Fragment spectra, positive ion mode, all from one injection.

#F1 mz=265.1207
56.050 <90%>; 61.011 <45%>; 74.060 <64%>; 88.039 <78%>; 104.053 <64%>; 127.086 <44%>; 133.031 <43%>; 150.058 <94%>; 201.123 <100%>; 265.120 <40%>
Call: Ion C10H21N2O4S+, likely [M+H]+ of C10H20N2O4S; structure open. Likely class: Carboxylic acids and derivatives. (p = 0.96). tR 1.1 min.
Possible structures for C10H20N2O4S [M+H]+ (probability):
CC(C)C(NC(=O)C(N)CCS(C)=O)C(=O)O (in silico) (0.08)
CC(C)C(N)C(=O)NC(CC[S+](C)[O-])C(=O)O (0.03)
not listed (0.89)
Peak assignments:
56.050 C3H6N+
61.011 C2H5S+
74.060 C3H8NO+
88.039 C3H6NO2+
104.053 C4H10NS+
127.086 C6H11N2O+
133.031 C5H9O2S+
150.058 C5H12NO2S+
201.123 C9H17N2O3+ (CH4OS lost)
265.120 precursor

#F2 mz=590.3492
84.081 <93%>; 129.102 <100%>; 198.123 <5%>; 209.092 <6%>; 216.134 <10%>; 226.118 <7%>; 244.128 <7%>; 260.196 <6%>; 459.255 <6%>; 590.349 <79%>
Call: Ion C25H48N7O9+, likely [M+H]+ of C25H47N7O9; structure open. Likely class: Polypeptides. (p = 1.00). tR 1.1 min.
Peak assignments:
84.081 C5H10N+
129.102 C6H13N2O+
198.123 C9H16N3O2+
209.092 C10H13N2O3+
216.134 C9H18N3O3+
226.118 C10H16N3O3+
244.128 C10H18N3O4+
260.196 C12H26N3O3+
459.255 C19H35N6O7+
590.349 precursor

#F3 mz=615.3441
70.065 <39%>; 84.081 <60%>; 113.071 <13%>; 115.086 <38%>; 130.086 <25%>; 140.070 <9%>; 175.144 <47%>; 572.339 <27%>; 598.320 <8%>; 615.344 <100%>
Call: Ion C26H47N8O9+, likely [M+H]+ of C26H46N8O9; structure open. Likely class: Carboxylic acids and derivatives. (p = 0.94). tR 1.2 min.
Peak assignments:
70.065 C4H8N+
84.081 C5H10N+
113.071 C5H9N2O+
115.086 C5H11N2O+
130.086 C6H12NO2+
140.070 C7H10NO2+
175.144 C8H19N2O2+
572.339 C25H46N7O8+ (HNCO lost)
598.320 C26H44N7O9+ (NH3 lost)
615.344 precursor

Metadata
Organism: Homo sapiens
Instrument: Q Exactive
Sample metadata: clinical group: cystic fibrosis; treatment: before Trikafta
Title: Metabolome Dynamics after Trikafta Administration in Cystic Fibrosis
Tags: Cystic fibrosis, TRIKAFTA
Accession: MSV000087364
